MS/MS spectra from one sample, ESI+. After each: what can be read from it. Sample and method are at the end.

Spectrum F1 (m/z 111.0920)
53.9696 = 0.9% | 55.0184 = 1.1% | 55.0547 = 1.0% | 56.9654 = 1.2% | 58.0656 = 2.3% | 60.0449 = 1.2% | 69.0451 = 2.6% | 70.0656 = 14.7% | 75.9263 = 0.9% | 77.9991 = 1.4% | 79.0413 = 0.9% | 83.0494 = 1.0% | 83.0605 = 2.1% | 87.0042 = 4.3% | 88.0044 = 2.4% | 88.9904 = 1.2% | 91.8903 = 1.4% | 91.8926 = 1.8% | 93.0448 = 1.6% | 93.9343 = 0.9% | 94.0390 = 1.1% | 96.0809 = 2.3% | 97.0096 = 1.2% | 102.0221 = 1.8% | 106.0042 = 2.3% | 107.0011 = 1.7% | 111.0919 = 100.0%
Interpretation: Ion formula C6H11N2+; adduct and structure open. Elutes at 4.6 min.
Fragment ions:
- 111.0919: precursor
- 83.0605: C4H7N2+ (loss of C2H4)
- 70.0656: C4H8N+ (loss of C2H3N)
- 69.0451: C3H5N2+ (loss of C3H6)
- 58.0656: C3H8N+ (loss of C3H3N)
- 55.0547: C4H7+ (loss of C2H4N2)

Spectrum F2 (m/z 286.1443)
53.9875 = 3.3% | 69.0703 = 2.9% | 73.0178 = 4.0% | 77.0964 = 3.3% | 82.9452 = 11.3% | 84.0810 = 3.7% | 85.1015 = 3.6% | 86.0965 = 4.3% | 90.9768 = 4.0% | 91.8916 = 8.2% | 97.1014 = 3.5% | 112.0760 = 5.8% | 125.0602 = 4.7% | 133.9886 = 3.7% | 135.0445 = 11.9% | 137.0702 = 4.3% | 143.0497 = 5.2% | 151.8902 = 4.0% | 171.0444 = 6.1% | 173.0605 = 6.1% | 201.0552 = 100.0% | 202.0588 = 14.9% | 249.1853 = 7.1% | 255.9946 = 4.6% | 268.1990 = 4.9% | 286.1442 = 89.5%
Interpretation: Ion formula C17H20NO3+; adduct and structure open. Class: Benzodioxoles. Elutes at 4.6 min.
Fragment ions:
- 286.1442: precursor
- 201.0552: C12H9O3+ (loss of C5H11N)
- 173.0605: C11H9O2+
- 171.0444: C11H7O2+
- 143.0497: C10H7O+
- 135.0445: C8H7O2+
- 125.0602: C7H9O2+
- 112.0760: C6H10NO+
- 86.0965: C5H12N+

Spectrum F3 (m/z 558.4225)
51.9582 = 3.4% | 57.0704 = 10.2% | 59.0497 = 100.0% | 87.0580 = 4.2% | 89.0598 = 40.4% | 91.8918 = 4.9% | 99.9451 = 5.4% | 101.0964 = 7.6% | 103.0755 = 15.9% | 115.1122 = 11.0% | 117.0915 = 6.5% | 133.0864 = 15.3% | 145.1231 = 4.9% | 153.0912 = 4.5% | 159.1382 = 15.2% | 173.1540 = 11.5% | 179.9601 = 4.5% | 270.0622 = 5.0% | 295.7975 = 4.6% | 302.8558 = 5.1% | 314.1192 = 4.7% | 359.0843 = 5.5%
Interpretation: C27H60NO10+; most likely C27H56O10 as [M+NH4]+. No structure assigned. Class: Organooxygen compounds. Elutes at 4.7 min.
Candidates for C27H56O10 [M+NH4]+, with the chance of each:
- 0.09 CCCCOCC(C)OCC(C)OCC(C)OCC(C)OCC(C)OCCOCCOCCOCCO (in silico)
- 0.08 CCCCCOCCOCCOCCOCCOCCOCCOCCOCCOCCOCCCC
- 0.83 something else
Fragment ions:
- 173.1540: C10H21O2+
- 159.1382: C9H19O2+
- 153.0912: C9H13O2+
- 145.1231: C8H17O2+
- 133.0864: C6H13O3+
- 117.0915: C6H13O2+
- 115.1122: C7H15O+
- 103.0755: C5H11O2+
- 101.0964: C6H13O+
- 89.0598: C4H9O2+
- 59.0497: C3H7O+
- 57.0704: C4H9+

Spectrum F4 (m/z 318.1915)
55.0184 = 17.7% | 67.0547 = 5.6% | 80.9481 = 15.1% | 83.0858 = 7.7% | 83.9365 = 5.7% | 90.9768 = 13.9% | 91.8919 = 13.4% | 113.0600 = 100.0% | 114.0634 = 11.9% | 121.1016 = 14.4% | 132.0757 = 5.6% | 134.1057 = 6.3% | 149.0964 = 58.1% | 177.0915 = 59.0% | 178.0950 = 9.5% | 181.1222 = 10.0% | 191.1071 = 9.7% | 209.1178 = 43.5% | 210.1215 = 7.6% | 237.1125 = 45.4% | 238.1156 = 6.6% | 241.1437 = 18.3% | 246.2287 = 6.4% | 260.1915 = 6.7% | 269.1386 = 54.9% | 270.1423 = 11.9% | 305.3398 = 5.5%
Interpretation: C15H28NO6+; most likely C15H24O6 as [M+NH4]+. No structure assigned. Elutes at 4.7 min.
Fragment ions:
- 269.1386: C14H21O5+ (loss of CH7NO)
- 241.1437: C13H21O4+ (loss of C2H7NO2)
- 237.1125: C13H17O4+ (loss of C2H11NO2)
- 209.1178: C12H17O3+
- 191.1071: C12H15O2+
- 181.1222: C11H17O2+
- 149.0964: C10H13O+
- 121.1016: C9H13+
- 113.0600: C6H9O2+
- 83.0858: C6H11+
- 67.0547: C5H7+
- 55.0184: C3H3O+

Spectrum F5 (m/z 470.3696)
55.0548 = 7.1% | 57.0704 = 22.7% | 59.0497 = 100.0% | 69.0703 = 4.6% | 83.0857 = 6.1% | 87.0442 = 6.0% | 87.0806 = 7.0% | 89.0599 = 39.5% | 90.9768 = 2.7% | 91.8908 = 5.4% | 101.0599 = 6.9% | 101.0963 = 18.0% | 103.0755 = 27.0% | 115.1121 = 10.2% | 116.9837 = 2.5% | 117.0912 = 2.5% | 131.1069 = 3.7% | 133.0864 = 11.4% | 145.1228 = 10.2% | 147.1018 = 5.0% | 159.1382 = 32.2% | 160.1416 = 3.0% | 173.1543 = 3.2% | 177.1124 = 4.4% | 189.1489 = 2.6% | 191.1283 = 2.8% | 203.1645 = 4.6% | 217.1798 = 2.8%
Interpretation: C23H52NO8+; most likely C23H48O8 as [M+NH4]+. No structure assigned. Class: Organooxygen compounds. Elutes at 4.7 min.
Candidates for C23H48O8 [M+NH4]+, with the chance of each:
- 0.08 CCCCOCCCOCCOCCOCCOCCOCCOCCOCCCC (in silico)
- 0.04 CCCCCOCCOCCOCCOCCOCCOCCOCCOCCCC
- 0.88 something else
Fragment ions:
- 203.1645: C11H23O3+
- 177.1124: C8H17O4+
- 159.1382: C9H19O2+
- 147.1018: C7H15O3+
- 145.1228: C8H17O2+
- 133.0864: C6H13O3+
- 115.1121: C7H15O+
- 103.0755: C5H11O2+
- 101.0963: C6H13O+
- 101.0599: C5H9O2+
- 89.0599: C4H9O2+
- 87.0806: C5H11O+
- 87.0442: C4H7O2+
- 83.0857: C6H11+
- 69.0703: C5H9+
- 59.0497: C3H7O+
- 57.0704: C4H9+
- 55.0548: C4H7+

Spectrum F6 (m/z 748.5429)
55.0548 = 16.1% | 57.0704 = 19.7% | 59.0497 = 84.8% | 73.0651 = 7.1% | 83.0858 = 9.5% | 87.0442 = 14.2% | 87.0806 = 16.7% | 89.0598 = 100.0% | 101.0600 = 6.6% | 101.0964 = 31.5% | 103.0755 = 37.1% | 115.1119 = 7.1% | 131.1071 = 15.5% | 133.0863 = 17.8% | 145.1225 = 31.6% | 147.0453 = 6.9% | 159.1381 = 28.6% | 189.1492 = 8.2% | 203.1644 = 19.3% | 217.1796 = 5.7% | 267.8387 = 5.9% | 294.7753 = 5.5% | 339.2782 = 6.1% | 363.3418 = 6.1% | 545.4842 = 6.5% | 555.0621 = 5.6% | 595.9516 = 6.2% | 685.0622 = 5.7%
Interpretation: C36H78NO14+; most likely C36H74O14 as [M+NH4]+. No structure assigned. Class: Organooxygen compounds. Elutes at 4.7 min.
Fragment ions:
- 217.1796: C12H25O3+
- 203.1644: C11H23O3+
- 189.1492: C10H21O3+
- 159.1381: C9H19O2+
- 147.0453: C9H7O2+
- 145.1225: C8H17O2+
- 133.0863: C6H13O3+
- 131.1071: C7H15O2+
- 115.1119: C7H15O+
- 103.0755: C5H11O2+
- 101.0964: C6H13O+
- 101.0600: C5H9O2+
- 89.0598: C4H9O2+
- 87.0806: C5H11O+
- 87.0442: C4H7O2+
- 83.0858: C6H11+
- 73.0651: C4H9O+
- 59.0497: C3H7O+
- 57.0704: C4H9+
- 55.0548: C4H7+

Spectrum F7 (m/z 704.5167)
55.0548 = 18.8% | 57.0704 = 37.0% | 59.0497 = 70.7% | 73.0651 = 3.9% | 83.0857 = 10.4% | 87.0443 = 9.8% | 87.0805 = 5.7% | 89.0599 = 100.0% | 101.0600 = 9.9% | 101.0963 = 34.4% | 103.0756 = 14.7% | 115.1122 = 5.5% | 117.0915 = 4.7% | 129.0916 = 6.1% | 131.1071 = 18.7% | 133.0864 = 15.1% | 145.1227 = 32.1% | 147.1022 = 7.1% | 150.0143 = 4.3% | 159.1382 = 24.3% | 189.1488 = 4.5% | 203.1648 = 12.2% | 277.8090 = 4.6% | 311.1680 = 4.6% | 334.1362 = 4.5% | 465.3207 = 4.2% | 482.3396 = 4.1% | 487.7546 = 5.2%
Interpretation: C34H74NO13+; most likely C34H70O13 as [M+NH4]+. No structure assigned. Class: Organooxygen compounds. Elutes at 4.8 min.
Fragment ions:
- 203.1648: C11H23O3+
- 189.1488: C10H21O3+
- 159.1382: C9H19O2+
- 147.1022: C7H15O3+
- 145.1227: C8H17O2+
- 133.0864: C6H13O3+
- 131.1071: C7H15O2+
- 129.0916: C7H13O2+
- 117.0915: C6H13O2+
- 115.1122: C7H15O+
- 103.0756: C5H11O2+
- 101.0963: C6H13O+
- 101.0600: C5H9O2+
- 89.0599: C4H9O2+
- 87.0805: C5H11O+
- 87.0443: C4H7O2+
- 83.0857: C6H11+
- 59.0497: C3H7O+
- 57.0704: C4H9+
- 55.0548: C4H7+

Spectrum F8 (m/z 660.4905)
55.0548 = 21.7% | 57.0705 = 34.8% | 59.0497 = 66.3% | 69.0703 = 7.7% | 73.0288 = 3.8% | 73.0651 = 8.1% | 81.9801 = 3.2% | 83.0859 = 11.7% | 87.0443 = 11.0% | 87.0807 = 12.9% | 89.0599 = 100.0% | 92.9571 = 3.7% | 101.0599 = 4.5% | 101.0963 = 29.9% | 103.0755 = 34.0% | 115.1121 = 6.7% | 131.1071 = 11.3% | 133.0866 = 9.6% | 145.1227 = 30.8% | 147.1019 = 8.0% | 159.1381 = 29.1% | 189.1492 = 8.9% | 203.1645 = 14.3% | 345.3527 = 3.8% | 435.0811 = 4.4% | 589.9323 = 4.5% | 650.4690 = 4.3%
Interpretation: C32H70NO12+; most likely C32H66O12 as [M+NH4]+. No structure assigned. Class: Organooxygen compounds. Elutes at 4.8 min.
Fragment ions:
- 203.1645: C11H23O3+
- 189.1492: C10H21O3+
- 159.1381: C9H19O2+
- 147.1019: C7H15O3+
- 145.1227: C8H17O2+
- 133.0866: C6H13O3+
- 131.1071: C7H15O2+
- 115.1121: C7H15O+
- 103.0755: C5H11O2+
- 101.0963: C6H13O+
- 101.0599: C5H9O2+
- 89.0599: C4H9O2+
- 87.0807: C5H11O+
- 87.0443: C4H7O2+
- 83.0859: C6H11+
- 73.0651: C4H9O+
- 69.0703: C5H9+
- 59.0497: C3H7O+
- 57.0705: C4H9+
- 55.0548: C4H7+

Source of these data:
Organism: Homo sapiens
Acquired on: Q Exactive
Run details: material: serum
Title: U19 T1000 Serum Untargeted Metabolomics
